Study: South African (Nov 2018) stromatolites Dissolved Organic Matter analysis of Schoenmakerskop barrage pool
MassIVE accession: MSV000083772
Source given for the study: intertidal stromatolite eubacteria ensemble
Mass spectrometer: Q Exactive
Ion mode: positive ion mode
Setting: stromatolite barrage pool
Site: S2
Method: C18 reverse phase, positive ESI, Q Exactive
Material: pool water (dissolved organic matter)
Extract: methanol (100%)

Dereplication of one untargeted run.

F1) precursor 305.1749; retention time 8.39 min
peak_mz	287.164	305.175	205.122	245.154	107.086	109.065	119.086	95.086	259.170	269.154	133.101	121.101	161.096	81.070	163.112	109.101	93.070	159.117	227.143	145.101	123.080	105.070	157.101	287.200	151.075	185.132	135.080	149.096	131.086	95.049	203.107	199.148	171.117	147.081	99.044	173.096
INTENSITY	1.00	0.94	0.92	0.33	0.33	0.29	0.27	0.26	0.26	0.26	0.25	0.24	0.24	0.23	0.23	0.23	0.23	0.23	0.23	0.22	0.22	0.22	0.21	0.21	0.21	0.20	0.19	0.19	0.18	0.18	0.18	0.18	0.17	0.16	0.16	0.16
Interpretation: Ion formula C18H25O4+; adduct and structure open.
Peaks:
- m/z 305.175 C18H25O4+ (precursor)
- m/z 287.164 C18H23O3+ (loss of H2O)
- m/z 269.154 C18H21O2+ (loss of 2 H2O)
- m/z 259.170 C17H23O2+ (loss of CH2O2)
- m/z 245.154 C16H21O2+ (loss of C2H4O2)
- m/z 227.143 C16H19O+ (loss of C2H6O3)
- m/z 205.122 C13H17O2+
- m/z 203.107 C13H15O2+
- m/z 199.148 C15H19+
- m/z 185.132 C14H17+
- m/z 173.096 C12H13O+
- m/z 171.117 C13H15+
- m/z 163.112 C11H15O+
- m/z 161.096 C11H13O+
- m/z 159.117 C12H15+
- m/z 157.101 C12H13+
- m/z 151.075 C9H11O2+
- m/z 149.096 C10H13O+
- m/z 147.081 C10H11O+
- m/z 145.101 C11H13+
- m/z 135.080 C9H11O+
- m/z 133.101 C10H13+
- m/z 131.086 C10H11+
- m/z 123.080 C8H11O+
- m/z 119.086 C9H11+
- m/z 109.101 C8H13+
- m/z 109.065 C7H9O+
- m/z 107.086 C8H11+
- m/z 105.070 C8H9+
- m/z 99.044 C5H7O2+
- m/z 95.086 C7H11+
- m/z 95.049 C6H7O+
- m/z 93.070 C7H9+
- m/z 81.070 C6H9+

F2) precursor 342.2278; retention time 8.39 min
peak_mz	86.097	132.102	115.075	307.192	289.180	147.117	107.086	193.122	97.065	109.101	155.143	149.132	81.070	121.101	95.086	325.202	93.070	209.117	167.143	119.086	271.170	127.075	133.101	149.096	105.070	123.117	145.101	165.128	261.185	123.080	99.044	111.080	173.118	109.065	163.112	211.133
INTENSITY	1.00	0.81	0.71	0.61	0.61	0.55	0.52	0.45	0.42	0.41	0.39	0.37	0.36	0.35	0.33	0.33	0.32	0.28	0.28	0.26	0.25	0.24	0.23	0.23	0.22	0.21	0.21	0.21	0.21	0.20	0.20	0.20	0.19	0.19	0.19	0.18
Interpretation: Ion formula C18H32NO5+; adduct and structure open.
Peaks:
- m/z 289.180 C18H25O3+ (loss of 2 H2O + NH3)
- m/z 271.170 C18H23O2+ (loss of H9NO3)
- m/z 261.185 C17H25O2+ (loss of CH7NO3)
- m/z 211.133 C12H19O3+
- m/z 209.117 C12H17O3+
- m/z 193.122 C12H17O2+
- m/z 173.118 C9H17O3+
- m/z 167.143 C11H19O+
- m/z 165.128 C11H17O+
- m/z 163.112 C11H15O+
- m/z 155.143 C10H19O+
- m/z 149.132 C11H17+
- m/z 149.096 C10H13O+
- m/z 147.117 C11H15+
- m/z 145.101 C11H13+
- m/z 133.101 C10H13+
- m/z 127.075 C7H11O2+
- m/z 123.117 C9H15+
- m/z 123.080 C8H11O+
- m/z 119.086 C9H11+
- m/z 115.075 C6H11O2+
- m/z 111.080 C7H11O+
- m/z 109.101 C8H13+
- m/z 109.065 C7H9O+
- m/z 107.086 C8H11+
- m/z 105.070 C8H9+
- m/z 99.044 C5H7O2+
- m/z 97.065 C6H9O+
- m/z 95.086 C7H11+
- m/z 93.070 C7H9+
- m/z 81.070 C6H9+

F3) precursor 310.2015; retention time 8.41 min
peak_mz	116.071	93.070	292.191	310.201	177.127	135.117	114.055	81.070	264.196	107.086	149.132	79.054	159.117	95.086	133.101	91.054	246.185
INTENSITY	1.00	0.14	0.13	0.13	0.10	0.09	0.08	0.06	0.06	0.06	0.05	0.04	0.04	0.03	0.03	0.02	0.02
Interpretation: Ion formula C17H28NO4+; adduct and structure open. Class: Carboxylic acids and derivatives.
Peaks:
- m/z 310.201 C17H28NO4+ (precursor)
- m/z 292.191 C17H26NO3+ (loss of H2O)
- m/z 264.196 C16H26NO2+ (loss of CH2O2)
- m/z 177.127 C12H17O+
- m/z 149.132 C11H17+
- m/z 135.117 C10H15+
- m/z 116.071 C5H10NO2+
- m/z 114.055 C5H8NO2+
- m/z 107.086 C8H11+
- m/z 93.070 C7H9+
- m/z 81.070 C6H9+
- m/z 79.054 C6H7+

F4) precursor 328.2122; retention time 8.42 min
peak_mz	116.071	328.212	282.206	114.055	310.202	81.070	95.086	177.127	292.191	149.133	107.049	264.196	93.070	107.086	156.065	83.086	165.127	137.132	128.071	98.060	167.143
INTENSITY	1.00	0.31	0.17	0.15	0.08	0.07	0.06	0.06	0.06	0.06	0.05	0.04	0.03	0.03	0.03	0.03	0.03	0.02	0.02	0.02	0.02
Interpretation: Ion formula C17H30NO5+; adduct and structure open. Class: Carboxylic acids and derivatives.
Peaks:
- m/z 328.212 C17H30NO5+ (precursor)
- m/z 310.202 C17H28NO4+ (loss of H2O)
- m/z 292.191 C17H26NO3+ (loss of 2 H2O)
- m/z 282.206 C16H28NO3+ (loss of CH2O2)
- m/z 177.127 C12H17O+
- m/z 149.133 C11H17+
- m/z 116.071 C5H10NO2+
- m/z 114.055 C5H8NO2+
- m/z 107.049 C7H7O+
- m/z 95.086 C7H11+
- m/z 81.070 C6H9+

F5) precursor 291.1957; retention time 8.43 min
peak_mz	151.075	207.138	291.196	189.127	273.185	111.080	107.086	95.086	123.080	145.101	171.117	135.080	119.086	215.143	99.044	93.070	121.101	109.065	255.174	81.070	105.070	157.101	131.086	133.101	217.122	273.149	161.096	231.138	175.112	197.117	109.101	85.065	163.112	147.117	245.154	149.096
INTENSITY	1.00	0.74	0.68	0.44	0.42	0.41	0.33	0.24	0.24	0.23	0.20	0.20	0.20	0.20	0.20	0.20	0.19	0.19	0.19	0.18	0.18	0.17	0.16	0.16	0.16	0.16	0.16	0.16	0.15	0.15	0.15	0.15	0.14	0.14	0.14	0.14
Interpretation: Ion formula C18H27O3+; adduct and structure open.
Peaks:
- m/z 291.196 C18H27O3+ (precursor)
- m/z 273.185 C18H25O2+ (loss of H2O)
- m/z 255.174 C18H23O+ (loss of 2 H2O)
- m/z 245.154 C16H21O2+ (loss of C2H6O)
- m/z 231.138 C15H19O2+ (loss of C3H8O)
- m/z 217.122 C14H17O2+ (loss of C4H10O)
- m/z 215.143 C15H19O+ (loss of C3H8O2)
- m/z 207.138 C13H19O2+ (loss of C5H8O)
- m/z 197.117 C11H17O3+ (loss of C7H10)
- m/z 189.127 C13H17O+
- m/z 175.112 C12H15O+
- m/z 171.117 C13H15+
- m/z 163.112 C11H15O+
- m/z 161.096 C11H13O+
- m/z 157.101 C12H13+
- m/z 151.075 C9H11O2+
- m/z 149.096 C10H13O+
- m/z 147.117 C11H15+
- m/z 145.101 C11H13+
- m/z 135.080 C9H11O+
- m/z 133.101 C10H13+
- m/z 131.086 C10H11+
- m/z 123.080 C8H11O+
- m/z 119.086 C9H11+
- m/z 111.080 C7H11O+
- m/z 109.101 C8H13+
- m/z 109.065 C7H9O+
- m/z 107.086 C8H11+
- m/z 105.070 C8H9+
- m/z 99.044 C5H7O2+
- m/z 95.086 C7H11+
- m/z 93.070 C7H9+
- m/z 85.065 C5H9O+
- m/z 81.070 C6H9+
